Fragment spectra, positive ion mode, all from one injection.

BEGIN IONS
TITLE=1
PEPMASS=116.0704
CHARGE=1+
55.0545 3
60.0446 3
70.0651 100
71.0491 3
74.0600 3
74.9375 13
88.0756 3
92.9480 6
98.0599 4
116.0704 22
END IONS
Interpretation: The ion is C5H10NO2+. Likely class: Carboxylic acids and derivatives. May be an in-source fragment. It comes off at 0.2 min.
Assigned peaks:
  70.0651 C4H8N+ (loss of CH2O2)
  116.0704 C5H10NO2+ (precursor)

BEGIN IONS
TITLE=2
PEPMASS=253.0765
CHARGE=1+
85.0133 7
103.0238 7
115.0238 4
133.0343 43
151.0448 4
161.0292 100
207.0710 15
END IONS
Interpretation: Not annotated. It comes off at 0.3 min.

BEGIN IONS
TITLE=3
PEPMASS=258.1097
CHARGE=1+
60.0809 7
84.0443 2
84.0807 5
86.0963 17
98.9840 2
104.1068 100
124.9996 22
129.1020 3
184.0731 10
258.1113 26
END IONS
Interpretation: Unknown. It comes off at 0.3 min.

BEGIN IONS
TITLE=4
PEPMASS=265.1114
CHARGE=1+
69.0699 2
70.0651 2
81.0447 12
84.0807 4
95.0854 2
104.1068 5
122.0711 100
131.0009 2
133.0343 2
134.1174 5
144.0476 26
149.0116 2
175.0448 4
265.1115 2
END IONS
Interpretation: The ion is C12H17N4OS+. Likely class: Diazines. It comes off at 0.3 min.
Assigned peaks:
  81.0447 C4H5N2+
  122.0711 C6H8N3+
  144.0476 C6H10NOS+
  265.1115 C12H17N4OS+ (precursor)

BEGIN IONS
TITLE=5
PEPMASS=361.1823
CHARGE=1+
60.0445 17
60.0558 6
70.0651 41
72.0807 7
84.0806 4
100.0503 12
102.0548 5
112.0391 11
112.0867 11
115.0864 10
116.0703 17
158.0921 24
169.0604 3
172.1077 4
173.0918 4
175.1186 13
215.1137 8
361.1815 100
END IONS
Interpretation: Likely formula C13H24N6O6 ([M+H]+, ion C13H25N6O6+). Likely class: Polypeptides. It comes off at 0.3 min.
Assigned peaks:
  60.0445 C2H6NO+
  70.0651 C4H8N+
  72.0807 C4H10N+
  84.0806 C5H10N+
  100.0503 C3H6N3O+
  102.0548 C4H8NO2+
  112.0391 C5H6NO2+
  112.0867 C5H10N3+
  115.0864 C5H11N2O+
  116.0703 C5H10NO2+
  158.0921 C6H12N3O2+
  169.0604 C7H9N2O3+
  172.1077 C7H14N3O2+
  173.0918 C7H13N2O3+
  175.1186 C6H15N4O2+
  215.1137 C8H15N4O3+
  361.1815 C13H25N6O6+ (precursor)

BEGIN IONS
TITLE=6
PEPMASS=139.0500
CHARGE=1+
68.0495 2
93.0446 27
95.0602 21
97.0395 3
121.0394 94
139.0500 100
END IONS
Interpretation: [M+H]+ of Urocanic acid (C6H6N2O2); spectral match. C(=O)(O)C=Cc1cnc[nH]1. (Azoles). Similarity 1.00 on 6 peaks. It comes off at 0.3 min.
Assigned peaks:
  68.0495 C4H6N+ (loss of C2HNO2)
  93.0446 C5H5N2+ (loss of CH2O2)
  95.0602 C5H7N2+ (loss of CO2)
  97.0395 C4H5N2O+ (loss of C2H2O)
  121.0394 C6H5N2O+ (loss of H2O)
  139.0500 C6H7N2O2+ (precursor)

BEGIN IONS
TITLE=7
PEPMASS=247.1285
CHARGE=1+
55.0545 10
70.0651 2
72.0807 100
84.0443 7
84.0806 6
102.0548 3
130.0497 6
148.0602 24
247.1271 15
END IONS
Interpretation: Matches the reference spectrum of Val-Glu. Formula C10H18N2O5, ion [M+H]+, structure CC(C)C(N)C(=O)NC(CCC(=O)O)C(=O)O. Belongs to Organic acids and derivatives > Carboxylic acids and derivatives. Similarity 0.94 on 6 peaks. It comes off at 0.4 min.
Assigned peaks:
  55.0545 C4H7+
  72.0807 C4H10N+ valine immonium
  84.0443 C4H6NO+
  102.0548 C4H8NO2+
  130.0497 C5H8NO3+
  148.0602 C5H10NO4+ (*NC(CCC(=O)O)C(=O)O)
  247.1271 C10H19N2O5+ (precursor)

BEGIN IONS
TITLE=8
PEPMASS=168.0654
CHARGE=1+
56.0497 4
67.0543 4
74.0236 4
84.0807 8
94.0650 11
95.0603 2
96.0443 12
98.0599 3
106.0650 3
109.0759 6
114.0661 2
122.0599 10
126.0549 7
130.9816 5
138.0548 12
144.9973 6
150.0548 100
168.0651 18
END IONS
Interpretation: Likely formula C8H9NO3 ([M+H]+, ion C8H10NO3+). It comes off at 0.4 min.
Assigned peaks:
  74.0236 C2H4NO2+ (loss of C6H6O)
  84.0807 C5H10N+ (loss of C3O3)
  94.0650 C6H8N+ (loss of C2H2O3)
  96.0443 C5H6NO+ (loss of C3H4O2)
  122.0599 C7H8NO+ (loss of CH2O2)
  126.0549 C6H8NO2+ (loss of C2H2O)
  138.0548 C7H8NO2+ (loss of CH2O)
  150.0548 C8H8NO2+ (loss of H2O)
  168.0651 C8H10NO3+ (precursor)
Ranked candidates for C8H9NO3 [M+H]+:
  Pyridoxal, Cc1ncc(CO)c(C=O)c1O: 47%
  not listed: 53%

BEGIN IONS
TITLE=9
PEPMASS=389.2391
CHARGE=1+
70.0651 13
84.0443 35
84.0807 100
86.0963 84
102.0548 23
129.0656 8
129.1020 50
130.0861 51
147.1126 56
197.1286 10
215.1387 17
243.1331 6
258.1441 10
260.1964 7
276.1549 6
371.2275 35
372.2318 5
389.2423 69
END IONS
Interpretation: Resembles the [M+H]+ spectrum of glutaminylleucyllysine (CC(C)CC(NC(=O)C(N)CCC(N)=O)C(=O)NC(CCCCN)C(=O)O, m/z 388.2554); the precursor differs by +O -HN. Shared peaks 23, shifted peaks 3. That gives C17H32N4O6 ([M+H]+). Probably NH replaced by O (such as amide to acid); the site is not known. The link is tentative. It comes off at 0.4 min.
Assigned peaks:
  70.0651 C4H8N+
  84.0443 C4H6NO+
  84.0807 C5H10N+
  86.0963 C5H12N+
  102.0548 C4H8NO2+
  129.0656 C5H9N2O2+
  129.1020 C6H13N2O+
  130.0861 C6H12NO2+
  147.1126 C6H15N2O2+
  197.1286 C10H17N2O2+
  215.1387 C10H19N2O3+
  243.1331 C11H19N2O4+
  258.1441 C11H20N3O4+
  260.1964 C12H26N3O3+
  371.2275 C17H31N4O5+ (loss of H2O)
  389.2423 C17H33N4O6+ (precursor)

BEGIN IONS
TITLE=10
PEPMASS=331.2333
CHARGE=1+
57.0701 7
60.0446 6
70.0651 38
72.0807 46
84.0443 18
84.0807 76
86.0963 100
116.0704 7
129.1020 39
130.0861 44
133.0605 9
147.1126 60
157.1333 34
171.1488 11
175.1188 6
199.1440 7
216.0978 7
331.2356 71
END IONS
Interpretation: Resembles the [M+H]+ spectrum of isoleucylisoleucyllysine (CCC(C)C(N)C(=O)NC(C(=O)NC(CCCCN)C(=O)O)C(C)CC, m/z 373.2809); the precursor differs by -C3H6. 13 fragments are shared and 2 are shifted. Ion C15H31N4O4+, neutral C15H30N4O4. Treat the relationship as a lead only. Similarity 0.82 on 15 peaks. It comes off at 0.4 min.
Assigned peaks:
  70.0651 C4H8N+
  72.0807 C4H10N+
  84.0443 C4H6NO+
  84.0807 C5H10N+
  86.0963 C5H12N+
  116.0704 C5H10NO2+
  129.1020 C6H13N2O+
  130.0861 C6H12NO2+
  147.1126 C6H15N2O2+
  157.1333 C8H17N2O+
  331.2356 C15H31N4O4+ (precursor)

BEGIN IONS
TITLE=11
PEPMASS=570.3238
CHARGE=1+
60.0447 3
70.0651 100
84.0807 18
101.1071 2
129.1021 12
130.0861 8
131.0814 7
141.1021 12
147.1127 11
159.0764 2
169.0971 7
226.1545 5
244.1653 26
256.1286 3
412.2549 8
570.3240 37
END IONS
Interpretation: Likely formula C25H43N7O8 ([M+H]+, ion C25H44N7O8+). Likely class: Polypeptides. It comes off at 0.6 min.
Assigned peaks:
  70.0651 C4H8N+
  84.0807 C5H10N+
  129.1021 C6H13N2O+
  130.0861 C6H12NO2+
  131.0814 C5H11N2O2+
  141.1021 C7H13N2O+
  147.1127 C6H15N2O2+
  169.0971 C8H13N2O2+
  226.1545 C11H20N3O2+
  244.1653 C11H22N3O3+
  412.2549 C19H34N5O5+
  570.3240 C25H44N7O8+ (precursor)
Ranked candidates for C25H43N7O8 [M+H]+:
  CC(NC(=O)C(N)CO)C(=O)N1CCCC1C(=O)NC(C)C(=O)N1CCCC1C(=O)NC(CCCCN)C(=O)O (in silico): 17%
  not listed: 83%

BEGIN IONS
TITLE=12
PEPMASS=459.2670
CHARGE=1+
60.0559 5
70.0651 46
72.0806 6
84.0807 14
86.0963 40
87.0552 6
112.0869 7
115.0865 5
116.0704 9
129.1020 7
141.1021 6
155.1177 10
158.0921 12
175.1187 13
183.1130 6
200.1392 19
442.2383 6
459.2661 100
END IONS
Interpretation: Likely formula C18H34N8O6 ([M+H]+, ion C18H35N8O6+). Likely class: Polypeptides. It comes off at 0.6 min.
Assigned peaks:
  70.0651 C4H8N+
  72.0806 C4H10N+
  84.0807 C5H10N+
  86.0963 C5H12N+
  87.0552 C3H7N2O+
  112.0869 C5H10N3+
  115.0865 C5H11N2O+
  116.0704 C5H10NO2+
  129.1020 C6H13N2O+
  141.1021 C7H13N2O+
  155.1177 C8H15N2O+
  158.0921 C6H12N3O2+
  175.1187 C6H15N4O2+
  183.1130 C9H15N2O2+
  200.1392 C9H18N3O2+
  459.2661 C18H35N8O6+ (precursor)
Ranked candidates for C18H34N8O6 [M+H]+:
  CC(C)CC(NC(=O)C(N)CC(N)=O)C(=O)NCC(=O)NC(CCCNC(=N)N)C(=O)O (in silico): 12%
  not listed: 88%

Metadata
MS platform: Q Exactive
Run type: pooled QC
Method: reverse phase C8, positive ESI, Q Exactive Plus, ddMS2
Data set: Mice GIMap Large-Intestine Positive
